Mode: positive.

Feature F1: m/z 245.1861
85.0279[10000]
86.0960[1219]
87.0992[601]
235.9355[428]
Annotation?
The ion is C12H25N2O3+. tR 7.3 min.
Annotated peaks: m/z 85.0279 C4H5O2+; m/z 86.0960 C5H12N+

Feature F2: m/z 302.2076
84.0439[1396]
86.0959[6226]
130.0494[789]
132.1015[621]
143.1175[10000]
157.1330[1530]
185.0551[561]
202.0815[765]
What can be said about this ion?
Likely formula C14H27N3O4 ([M+H]+, ion C14H28N3O4+). tR 7.3 min.
Structure candidates for C14H27N3O4 [M+H]+, most likely first: Gly-Ile-Ile, CCC(C)C(NC(=O)C(NC(=O)CN)C(C)CC)C(=O)O: 0.17; Gly-Leu-Ile, CCC(C)C(NC(=O)C(CC(C)C)NC(=O)CN)C(=O)O: 0.05; Gly-Ile-Leu, CCC(C)C(NC(=O)CN)C(=O)NC(CC(C)C)C(=O)O: 0.04; other: 0.74
Annotated peaks: m/z 84.0439 C4H6NO+; m/z 86.0959 C5H12N+; m/z 130.0494 C5H8NO3+; m/z 132.1015 C6H14NO2+; m/z 143.1175 C7H15N2O+; m/z 157.1330 C8H17N2O+; m/z 202.0815 C7H12N3O4+

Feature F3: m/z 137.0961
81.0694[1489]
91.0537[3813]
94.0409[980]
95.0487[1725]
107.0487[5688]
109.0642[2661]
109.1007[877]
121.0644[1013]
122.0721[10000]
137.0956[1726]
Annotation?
The ion is C9H13O+. tR 8.1 min.
Annotated peaks: m/z 81.0694 C6H9+ (C3H4O lost); m/z 91.0537 C7H7+ (C2H6O lost); m/z 95.0487 C6H7O+ (C3H6 lost); m/z 107.0487 C7H7O+ (C2H6 lost); m/z 109.0642 C7H9O+ (C2H4 lost); m/z 109.1007 C8H13+ (CO lost); m/z 121.0644 C8H9O+ (CH4 lost); m/z 122.0721 C8H10O+•; m/z 137.0956 C9H13O+ (precursor)

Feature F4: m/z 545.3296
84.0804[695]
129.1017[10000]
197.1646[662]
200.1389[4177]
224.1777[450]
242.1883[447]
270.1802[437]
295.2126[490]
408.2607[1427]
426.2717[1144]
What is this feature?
Likely formula C24H44N6O8 ([M+H]+, ion C24H45N6O8+). tR 6.3 min.
Annotated peaks: m/z 84.0804 C5H10N+; m/z 129.1017 C6H13N2O+; m/z 197.1646 C11H21N2O+; m/z 200.1389 C9H18N3O2+; m/z 270.1802 C13H24N3O3+; m/z 295.2126 C15H27N4O2+

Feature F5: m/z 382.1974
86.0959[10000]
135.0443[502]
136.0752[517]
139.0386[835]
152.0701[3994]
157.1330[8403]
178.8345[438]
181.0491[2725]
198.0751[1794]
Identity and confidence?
Likely formula C18H27N3O6 ([M+H]+, ion C18H28N3O6+). tR 6.4 min.
Annotated peaks: m/z 86.0959 C5H12N+; m/z 135.0443 C8H7O2+; m/z 136.0752 C8H10NO+; m/z 139.0386 C7H7O3+; m/z 152.0701 C8H10NO2+; m/z 157.1330 C8H17N2O+; m/z 181.0491 C9H9O4+; m/z 198.0751 C9H12NO4+

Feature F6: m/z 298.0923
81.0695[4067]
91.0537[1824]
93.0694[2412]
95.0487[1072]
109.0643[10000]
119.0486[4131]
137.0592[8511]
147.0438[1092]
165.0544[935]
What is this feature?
The ion is C13H16NO7+. tR 7.9 min.
Annotated peaks: m/z 81.0695 C6H9+; m/z 91.0537 C7H7+; m/z 93.0694 C7H9+; m/z 95.0487 C6H7O+; m/z 109.0643 C7H9O+; m/z 119.0486 C8H7O+; m/z 137.0592 C8H9O2+; m/z 147.0438 C9H7O2+; m/z 165.0544 C9H9O3+

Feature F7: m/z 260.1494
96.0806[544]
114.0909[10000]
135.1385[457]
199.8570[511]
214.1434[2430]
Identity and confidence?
Likely formula C12H21NO5 ([M+H]+, ion C12H22NO5+). tR 8.0 min.
Structure candidates for C12H21NO5 [M+H]+, most likely first: 6-(5-carboxypentylamino)-6-oxohexanoic acid, O=C(O)CCCCCNC(=O)CCCCC(=O)O: 0.46; 6-(6-aminohexanoyloxy)-6-oxohexanoic acid, NCCCCCC(=O)OC(=O)CCCCC(=O)O: 0.07; other: 0.47
Annotated peaks: m/z 96.0806 C6H10N+; m/z 114.0909 C6H12NO+; m/z 214.1434 C11H20NO3+ (CH2O2 lost)

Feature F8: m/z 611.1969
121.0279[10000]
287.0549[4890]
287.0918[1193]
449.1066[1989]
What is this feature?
The ion is C28H35O15+. tR 7.8 min.
Annotated peaks: m/z 121.0279 C7H5O2+; m/z 287.0549 C15H11O6+; m/z 449.1066 C21H21O11+

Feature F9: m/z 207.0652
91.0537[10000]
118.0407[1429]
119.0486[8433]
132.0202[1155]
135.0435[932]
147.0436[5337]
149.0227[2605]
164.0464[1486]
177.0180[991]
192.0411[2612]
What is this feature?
[M+H-H2O]+ of Sinapic acid (C11H12O5); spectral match. COc1cc(C=CC(=O)O)cc(OC)c1O A positional isomer or stereoisomer could give the same spectrum. tR 7.8 min.
Annotated peaks: m/z 91.0537 C7H7+ benzyl/tropylium; m/z 118.0407 C8H6O+•; m/z 119.0486 C8H7O+ (C3H4O3 lost); m/z 135.0435 C8H7O2+ (C3H4O2 lost); m/z 147.0436 C9H7O2+ coumaroyl acylium; m/z 149.0227 C8H5O3+ (C3H6O lost); m/z 164.0464 C9H8O3+•; m/z 177.0180 C9H5O4+ (C2H6 lost); m/z 192.0411 C10H8O4+•

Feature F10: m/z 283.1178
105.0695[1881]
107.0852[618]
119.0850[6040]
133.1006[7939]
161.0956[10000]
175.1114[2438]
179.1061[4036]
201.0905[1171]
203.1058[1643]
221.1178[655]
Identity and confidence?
The ion is C14H19O6+. tR 7.5 min.
Annotated peaks: m/z 105.0695 C8H9+; m/z 107.0852 C8H11+; m/z 119.0850 C9H11+; m/z 133.1006 C10H13+; m/z 161.0956 C11H13O+; m/z 175.1114 C12H15O+; m/z 179.1061 C11H15O2+; m/z 201.0905 C13H13O2+ (CH6O4 lost); m/z 203.1058 C13H15O2+ (CH4O4 lost)

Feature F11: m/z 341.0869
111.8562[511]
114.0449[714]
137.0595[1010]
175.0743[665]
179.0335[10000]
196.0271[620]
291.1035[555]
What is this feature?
Likely formula C15H16O9 ([M+H]+, ion C15H17O9+). tR 6.8 min.
Structure candidates for C15H16O9 [M+H]+, most likely first: Esculin, O=c1ccc2cc(OC3OC(CO)C(O)C(O)C3O)c(O)cc2o1: 0.30; Daphnin, O=c1ccc2ccc(OC3OC(CO)C(O)C(O)C3O)c(O)c2o1: 0.05; Cichoriin, O=c1ccc2cc(O)c(OC3OC(CO)C(O)C(O)C3O)cc2o1: 0.03; other: 0.62
Annotated peaks: m/z 137.0595 C8H9O2+; m/z 175.0743 C11H11O2+; m/z 179.0335 C9H7O4+

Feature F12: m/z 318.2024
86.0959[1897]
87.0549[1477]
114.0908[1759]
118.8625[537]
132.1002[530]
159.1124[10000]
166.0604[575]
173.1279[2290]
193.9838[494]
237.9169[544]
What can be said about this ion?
Likely formula C14H27N3O5 ([M+H]+, ion C14H28N3O5+). tR 7.2 min.
Structure candidates for C14H27N3O5 [M+H]+, most likely first: Ser-Val-Leu, CC(C)CC(NC(=O)C(NC(=O)C(N)CO)C(C)C)C(=O)O: 0.09; Leu-Ser-Val, CC(C)CC(N)C(=O)NC(CO)C(=O)NC(C(=O)O)C(C)C: 0.04; other: 0.87
Annotated peaks: m/z 86.0959 C5H12N+; m/z 87.0549 C3H7N2O+; m/z 114.0908 C6H12NO+; m/z 159.1124 C7H15N2O2+; m/z 166.0604 C7H8N3O2+; m/z 173.1279 C8H17N2O2+

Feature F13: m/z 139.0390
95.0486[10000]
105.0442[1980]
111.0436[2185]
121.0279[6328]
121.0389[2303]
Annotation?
The ion is C7H7O3+. tR 7.7 min.
Annotated peaks: m/z 95.0486 C6H7O+ (CO2 lost); m/z 111.0436 C6H7O2+ (CO lost); m/z 121.0279 C7H5O2+ (H2O lost)

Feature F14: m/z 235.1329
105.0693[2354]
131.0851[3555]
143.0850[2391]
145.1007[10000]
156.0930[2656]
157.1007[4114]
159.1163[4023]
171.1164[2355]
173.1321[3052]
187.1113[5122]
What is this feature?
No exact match. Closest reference: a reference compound, C=C1C(=O)OC2C1CCC(C)C(CCC(=O)O)C2(C)O ([M+H-H2O]+ 265.1434), shifted by -30.0106 (-CH2O). Ion formula C14H19O3+. The scaffold is a hypothesis. tR 7.9 min.
Annotated peaks: m/z 105.0693 C8H9+; m/z 131.0851 C10H11+; m/z 143.0850 C11H11+ (C3H8O3 lost); m/z 145.1007 C11H13+ (C3H6O3 lost); m/z 156.0930 C12H12+•; m/z 157.1007 C12H13+ (C2H6O3 lost); m/z 159.1163 C12H15+ (C2H4O3 lost); m/z 171.1164 C13H15+ (CH2O2 + H2O lost); m/z 173.1321 C13H17+ (CH2O3 lost); m/z 187.1113 C13H15O+ (CH4O2 lost)

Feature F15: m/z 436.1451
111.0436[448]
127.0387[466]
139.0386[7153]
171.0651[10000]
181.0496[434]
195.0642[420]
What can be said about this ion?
The ion is C17H26NO12+. tR 6.2 min.
Annotated peaks: m/z 111.0436 C6H7O2+; m/z 127.0387 C6H7O3+; m/z 139.0386 C7H7O3+; m/z 171.0651 C8H11O4+; m/z 181.0496 C9H9O4+; m/z 195.0642 C10H11O4+

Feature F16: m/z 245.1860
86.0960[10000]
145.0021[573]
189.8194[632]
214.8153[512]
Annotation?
Likely formula C12H24N2O3 ([M+H]+, ion C12H25N2O3+). tR 6.6 min.
Structure candidates for C12H24N2O3 [M+H]+, most likely first: Leucylleucine, CC(C)CC(N)C(=O)NC(CC(C)C)C(=O)O: 0.27; other: 0.73
Annotated peaks: m/z 86.0960 C5H12N+

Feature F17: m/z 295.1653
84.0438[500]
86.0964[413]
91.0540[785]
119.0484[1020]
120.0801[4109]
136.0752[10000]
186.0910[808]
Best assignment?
C15H22N2O4, [M+H]+: H-Tyr-Leu-OH or an isomer (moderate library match). CC(C)CC(NC(=O)C(N)Cc1ccc(O)cc1)C(=O)O. tR 6.9 min.
Annotated peaks: m/z 84.0438 C4H6NO+; m/z 86.0964 C5H12N+; m/z 91.0540 C7H7+; m/z 119.0484 C8H7O+; m/z 120.0801 C8H10N+; m/z 136.0752 C8H10NO+

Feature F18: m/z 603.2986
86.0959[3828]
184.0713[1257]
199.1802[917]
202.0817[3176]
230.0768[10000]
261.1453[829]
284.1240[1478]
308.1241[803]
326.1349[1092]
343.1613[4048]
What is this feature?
Likely formula C25H42N6O11 ([M+H]+, ion C25H43N6O11+). Class: Carboxylic acids and derivatives. tR 7.2 min.
Annotated peaks: m/z 86.0959 C5H12N+; m/z 184.0713 C7H10N3O3+; m/z 199.1802 C11H23N2O+; m/z 202.0817 C7H12N3O4+; m/z 230.0768 C8H12N3O5+; m/z 261.1453 C12H17N6O+; m/z 284.1240 C12H18N3O5+; m/z 326.1349 C16H22O7+•; m/z 343.1613 C16H25NO7+•

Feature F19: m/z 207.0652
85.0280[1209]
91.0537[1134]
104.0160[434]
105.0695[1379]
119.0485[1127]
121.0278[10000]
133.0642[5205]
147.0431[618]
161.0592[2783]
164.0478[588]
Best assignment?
The ion is C11H11O4+. tR 6.5 min.
Annotated peaks: m/z 85.0280 C4H5O2+; m/z 91.0537 C7H7+; m/z 105.0695 C8H9+; m/z 119.0485 C8H7O+ (C3H4O3 lost); m/z 121.0278 C7H5O2+ (C4H6O2 lost); m/z 133.0642 C9H9O+ (C2H2O3 lost); m/z 147.0431 C9H7O2+ (C2H4O2 lost); m/z 161.0592 C10H9O2+ (CH2O2 lost)

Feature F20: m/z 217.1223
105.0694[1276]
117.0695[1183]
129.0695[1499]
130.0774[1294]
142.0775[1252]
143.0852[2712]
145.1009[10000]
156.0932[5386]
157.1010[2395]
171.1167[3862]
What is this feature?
The ion is C14H17O2+. tR 7.9 min.
Annotated peaks: m/z 105.0694 C8H9+; m/z 117.0695 C9H9+; m/z 129.0695 C10H9+ (C4H8O2 lost); m/z 130.0774 C10H10+•; m/z 142.0775 C11H10+•; m/z 143.0852 C11H11+ (C3H6O2 lost); m/z 145.1009 C11H13+ (C3H4O2 lost); m/z 156.0932 C12H12+•; m/z 157.1010 C12H13+ (C2H4O2 lost); m/z 171.1167 C13H15+ (CH2O2 lost)

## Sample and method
Sample origin: Sorghum bicolor
Mass spectrometer: Orbitrap Fusion
Sample: method: HSS T3 reversed-phase LC, positive ESI, Orbitrap Fusion; material: root; strain: accession PI56
Data set: Sorghum Root Metabolomics
